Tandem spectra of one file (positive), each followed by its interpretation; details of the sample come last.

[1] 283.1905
81.070:44[C6H9+] 93.070:66[C7H9+] 95.086:51[C7H11+] 97.065:118[C6H9O+] 105.070:38 107.086:60[C8H11+] 109.065:53[C7H9O+] 111.044:27 119.086:39 121.065:39 121.101:50[C9H13+] 131.086:113[C10H11+] 133.101:29 135.081:370[C9H11O+] 137.096:29 139.075:29 145.101:103[C11H13+] 149.096:108[C10H13O+] 159.117:32 163.112:40 165.091:101[C10H13O2+] 173.096:30 173.133:55[C13H17+] 177.091:106 187.148:120[C14H19+] 189.128:138[C13H17O+] 191.107:56 191.143:716[C13H19O+] 205.123:37 205.159:158[C14H21O+] 209.117:126[C12H17O3+] 215.143:41[C15H19O+] 223.133:27 233.120:41 233.154:625[C15H21O2+] 265.180:999[C16H25O3+]
Interpretation: Ion C16H27O4+, likely [M+H]+ of C16H26O4; structure open. RT = 467 s

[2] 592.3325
83.049:26 87.044:39 89.060:74[C4H9O2+] 93.070:23 95.049:22 95.086:21 105.070:23 109.065:27 117.055:999[C5H9O3+] 119.086:25 121.065:74[C8H9O+] 121.101:21 133.065:36 133.086:43[C6H13O3+] 133.101:32 135.080:40 147.044:77[C9H7O2+] 147.080:37 161.081:117[C7H13O4+] 161.096:394[C11H13O+] 163.112:26 165.091:23 177.092:21 187.112:28 203.107:102[C13H15O2+] 205.122:81[C13H17O2+] 221.118:23 223.133:32 247.132:119[C15H19O3+] 265.143:65[C15H21O4+] 291.159:73[C17H23O4+] 335.186:83 379.212:35 515.284:33 557.302:61 592.337:72[C28H50NO12+ precursor]
Interpretation: Ion C28H50NO12+, likely [M+NH4]+ of C28H46O12; structure open. RT = 467 s

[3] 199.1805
86.097:999[C5H12N+] 112.076:566[C6H10NO+] 170.178:23 182.126:29 199.181:424[C11H23N2O+ precursor]
Interpretation: Ion formula C11H23N2O+; adduct and structure open. RT = 468 s

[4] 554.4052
81.070:25[C6H9+] 93.070:27[C7H9+] 95.086:108[C7H11+] 102.055:38[C4H8NO2+] 105.070:22[C8H9+] 107.085:35[C8H11+] 110.096:49[C7H12N+] 112.076:23[C6H10NO+] 119.085:31[C9H11+] 121.101:33[C9H13+] 124.112:22[C8H14N+] 133.101:30[C10H13+] 135.117:20[C10H15+] 138.091:48[C8H12NO+] 147.117:38[C11H15+] 149.132:19[C11H17+] 156.102:180[C8H14NO2+] 159.117:23[C12H15+] 175.148:22[C13H19+] 210.149:25[C12H20NO2+] 210.185:25[C13H24NO+] 220.170:27[C14H22NO+] 238.180:133[C14H24NO2+] 240.159:20[C13H22NO3+] 266.211:27[C16H28NO2+] 284.222:31[C16H30NO3+] 294.206:76[C17H28NO3+] 312.217:160[C17H30NO4+] 426.336:27[C28H44NO2+] 444.347:98[C28H46NO3+] 462.358:90[C28H48NO4+] 480.368:62[C28H50NO5+] 500.373:70[C31H50NO4+] 518.384:171[C31H52NO5+] 536.394:212[C31H54NO6+] 554.405:999[C31H56NO7+ precursor]
Interpretation: Ion C31H56NO7+, likely [M+H]+ of C31H55NO7; structure open. RT = 471 s

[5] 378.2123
83.049:92[C5H7O+] 97.065:49[C6H9O+] 101.060:110[C5H9O2+] 111.044:702[C6H7O2+] 115.075:227[C6H11O2+] 129.055:317[C6H9O3+] 143.070:770[C7H11O3+] 147.065:85[C6H11O4+] 161.081:586[C7H13O4+] 183.102:164[C10H15O3+] 201.112:354[C10H17O4+] 215.128:999[C11H19O4+] 233.138:35 361.190:55
Interpretation: Ion C17H32NO8+, likely [M+NH4]+ of C17H28O8; structure open. RT = 471 s.
Ranked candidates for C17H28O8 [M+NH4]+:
COC(=O)CCCCC(=O)OCCCCOC(=O)CCCCC(=O)O (in silico), p=0.07
O=C(O)CCCCCC(=O)OCCCCOC(=O)CCCCC(=O)O (in silico), p=0.04
none of these, p=0.89

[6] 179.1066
95.049:514[C6H7O+] 109.065:23 133.101:31 137.060:999[C8H9O2+] 151.112:46[C10H15O+] 161.096:21 179.107:168[C11H15O2+ precursor]
Interpretation: Ion formula C11H15O2+; adduct and structure open. RT = 471 s

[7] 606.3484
83.086:44[C6H11+] 87.044:309[C4H7O2+] 89.060:161[C4H9O2+] 93.070:37 103.039:999[C4H7O3+] 103.075:86[C5H11O2+] 111.081:38 121.065:98[C8H9O+] 129.091:70[C7H13O2+] 131.070:117[C6H11O3+] 133.086:111[C6H13O3+] 147.044:713[C9H7O2+] 147.065:86[C6H11O4+] 147.080:33 161.059:37 165.055:89[C9H9O3+] 175.076:29 175.097:64[C8H15O4+] 191.072:39 191.090:37 209.081:35 213.128:66[C15H17O+] 231.138:644[C15H19O2+] 235.118:57[C10H19O6+] 275.164:420[C17H23O3+] 293.175:85[C17H25O4+] 319.191:197[C19H27O4+] 337.201:36 363.217:225 407.244:39 429.213:35 439.270:35 469.279:30 525.307:150[C28H45O9+] 571.312:362[C29H47O11+] 606.349:96[C29H52NO12+ precursor]
Interpretation: Ion C29H52NO12+, likely [M+NH4]+ of C29H48O12; structure open. RT = 472 s

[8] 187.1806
130.159:999[C8H20N+] 156.139:58[C9H18NO+] 187.181:156[C10H23N2O+ precursor]
Interpretation: Ion C10H23N2O+, likely [M+H]+ of C10H22N2O; structure open. RT = 474 s.
Ranked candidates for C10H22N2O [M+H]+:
1,1-dibutyl-3-methylurea, CCCCN(CCCC)C(=O)NC, p=0.31
none of these, p=0.69

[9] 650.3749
83.086:54[C6H11+] 87.044:300[C4H7O2+] 89.060:217[C4H9O2+] 93.070:30 95.049:29 103.039:999[C4H7O3+] 103.075:69[C5H11O2+] 111.081:63[C7H11O+] 121.065:91[C8H9O+] 129.091:62[C7H13O2+] 131.070:78[C6H11O3+] 133.086:126[C6H13O3+] 135.081:27 137.060:30 147.044:673[C9H7O2+] 147.063:85 147.080:43[C10H11O+] 165.055:103[C9H9O3+] 165.091:27 175.076:35 175.097:59[C8H15O4+] 177.113:33 191.071:44[C11H11O3+] 191.091:29 209.081:34 213.128:63[C15H17O+] 231.138:627[C15H19O2+] 235.118:56[C10H19O6+] 275.164:363[C17H23O3+] 293.175:75[C17H25O4+] 319.190:200[C19H27O4+] 363.216:212 407.243:56 569.335:75 615.339:253[C31H51O12+] 650.371:108[C31H56NO13+ precursor]
Interpretation: Ion C31H56NO13+, likely [M+NH4]+ of C31H52O13; structure open. RT = 475 s

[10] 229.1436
81.070:187[C6H9+] 83.086:153[C6H11+] 91.054:71[C7H7+] 93.070:165[C7H9+] 95.086:359[C7H11+] 96.089:91 97.065:151[C6H9O+] 97.101:87[C7H13+] 105.070:119[C8H9+] 107.086:166[C8H11+] 109.065:95[C7H9O+] 109.101:378[C8H13+] 110.105:63 119.086:195[C9H11+] 121.101:66[C9H13+] 123.117:176[C9H15+] 133.101:495[C10H13+] 135.117:59[C10H15+] 137.096:100[C9H13O+] 147.117:84[C11H15+] 149.133:64[C11H17+] 151.112:392[C10H15O+] 151.148:64[C11H19+] 155.070:91[C8H11O3+] 157.086:83[C8H13O3+] 161.096:148[C11H13O+] 169.122:167[C10H17O2+] 175.148:405 176.152:145 179.107:145[C11H15O2+] 193.123:91[C12H17O2+] 193.159:187 194.162:57 211.113:58 211.133:999[C12H19O3+] 229.143:123[C12H21O4+ precursor]
Interpretation: Ion formula C12H21O4+; adduct and structure open. RT = 476 s

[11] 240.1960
79.055:63[C6H7+] 81.070:183[C6H9+] 83.086:160[C6H11+] 86.097:37[C5H12N+] 93.070:110[C7H9+] 95.086:373[C7H11+] 96.081:42[C6H10N+] 97.065:42[C6H9O+] 97.101:135[C7H13+] 100.076:45[C5H10NO+] 100.112:100[C6H14N+] 107.086:159[C8H11+] 109.101:103[C8H13+] 111.080:58[C7H11O+] 111.117:50[C8H15+] 119.086:43[C9H11+] 121.101:246[C9H13+] 124.112:103[C8H14N+] 125.096:38[C8H13O+] 135.117:158[C10H15+] 138.128:115[C9H16N+] 152.143:79[C10H18N+] 163.112:42[C11H15O+] 164.079:40 177.164:216[C13H21+] 179.106:49 180.110:232 187.148:90[C14H19+] 194.191:632[C13H24N+] 195.174:90[C13H23O+] 204.175:56[C14H22N+] 212.200:76[C13H26NO+] 222.151:37 222.185:166[C14H24NO+] 223.134:68 240.196:999[C14H26NO2+ precursor]
Interpretation: Ion formula C14H26NO2+; adduct and structure open. RT = 476 s.
Ranked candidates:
14-amino-14-oxotetradecanoic acid, NC(=O)CCCCCCCCCCCCC(=O)O as [M+H-H2O]+ (in silico), p=0.11
azacyclopentadecane-2,15-dione, O=C1CCCCCCCCCCCCC(=O)N1 as [M+H]+, p=0.09
13-cyanotridecanoic acid, N#CCCCCCCCCCCCCC(=O)O as [M+H]+, p=0.05
none of these, p=0.75

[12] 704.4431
87.044:27 89.060:213[C4H9O2+] 97.101:54[C7H13+] 107.085:25 125.096:68[C8H13O+] 133.086:121[C6H13O3+] 135.080:23 177.112:31 198.222:194[C13H28N+] 215.128:38 216.232:166[C13H30NO+] 229.144:999[C12H21O4+]
Interpretation: Ion C32H66NO15+, likely [M+NH4]+ of C32H62O15; structure open. RT = 477 s.
Ranked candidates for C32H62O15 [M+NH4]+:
COC(=O)CCCCCCCC(=O)OCCOCCOCCOCCOCCOCCOCCOCCOCCOCCOCCO (in silico), p=0.16
none of these, p=0.84

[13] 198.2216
83.086:159[C6H11+] 85.101:8[C6H13+] 97.101:111[C7H13+] 111.117:23[C8H15+] 181.122:6 198.222:999[C13H28N+ precursor]
Interpretation: Ion formula C13H28N+; adduct and structure open. RT = 480 s

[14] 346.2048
82.065:27 93.070:34 107.086:27 110.060:309[C6H8NO+] 111.044:31 117.037:33 128.071:185[C6H10NO2+] 129.055:37 135.117:46[C10H15+] 158.064:312[C7H12NOS+] 159.048:76[C7H11O2S+] 176.074:999[C7H14NO2S+] 194.085:658[C7H16NO3S+] 280.191:35 298.201:411[C16H28NO4+] 328.194:218[C17H30NO3S+] 329.177:24 346.205:523[C17H32NO4S+ precursor]
Interpretation: Ion formula probably C17H32NO4S+. RT = 480 s

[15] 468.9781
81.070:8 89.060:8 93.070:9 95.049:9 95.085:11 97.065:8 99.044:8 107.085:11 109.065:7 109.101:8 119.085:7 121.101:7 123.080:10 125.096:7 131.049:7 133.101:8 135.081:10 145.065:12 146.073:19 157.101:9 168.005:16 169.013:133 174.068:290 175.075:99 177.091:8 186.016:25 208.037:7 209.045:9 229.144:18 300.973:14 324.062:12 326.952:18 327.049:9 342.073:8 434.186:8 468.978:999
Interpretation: No confident match or formula. RT = 481 s

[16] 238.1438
85.065:761[C5H9O+] 94.065:999[C6H8N+] 136.076:277[C8H10NO+] 154.086:584[C8H12NO2+] 178.122:76[C11H16NO+] 202.123:91[C13H16NO+] 220.133:75[C13H18NO2+] 238.144:937[C13H20NO3+ precursor]
Interpretation: Ion formula C13H20NO3+; adduct and structure open. RT = 482 s

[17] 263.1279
81.070:66[C6H9+] 93.070:54[C7H9+] 105.070:62[C8H9+] 107.086:53[C8H11+] 119.086:112[C9H11+] 121.065:59[C8H9O+] 133.101:97[C10H13+] 135.081:110[C9H11O+] 143.086:65[C11H11+] 147.080:165[C10H11O+] 149.060:53[C9H9O2+] 151.075:149[C9H11O2+] 157.101:106[C12H13+] 159.117:105[C12H15+] 161.096:176[C11H13O+] 163.075:96[C10H11O2+] 171.117:71[C13H15+] 175.076:122[C11H11O2+] 175.112:139[C12H15O+] 185.096:90[C13H13O+] 185.132:68[C14H17+] 188.083:57 189.091:344[C12H13O2+] 189.127:76[C13H17O+] 199.112:116[C14H15O+] 201.091:89[C13H13O2+] 202.099:47 203.107:999[C13H15O2+] 203.143:133 207.101:157[C12H15O3+] 212.083:52 217.123:436[C14H17O2+] 227.107:288[C15H15O2+] 232.076:89 245.117:699[C15H17O3+] 245.154:165
Interpretation: Ion formula C15H19O4+; adduct and structure open. RT = 482 s

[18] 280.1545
125.107:44 135.080:36 137.060:21 151.075:139[C9H11O2+] 157.101:21 163.075:25 171.117:23 175.076:65[C11H11O2+] 175.112:65[C12H15O+] 185.096:29 188.083:27 189.091:142[C12H13O2+] 189.127:31 199.112:73[C14H15O+] 201.091:70[C13H13O2+] 202.099:21 203.107:893[C13H15O2+] 212.083:24 217.122:410[C14H17O2+] 227.107:279[C15H15O2+] 235.097:56[C13H15O4+] 245.117:999[C15H17O3+] 263.128:471[C15H19O4+]
Interpretation: Ion C15H22NO4+, likely [M+NH4]+ of C15H18O4; structure open. RT = 482 s

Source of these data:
Source given for the study: Ocean Environmental Samples
Mass spectrometer: Q Exactive
Study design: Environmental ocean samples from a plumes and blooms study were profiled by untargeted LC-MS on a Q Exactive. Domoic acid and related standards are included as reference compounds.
Method: Q Exactive LC-MS
Data set: 220420 PlumesBlooms EnvMetabOrbi
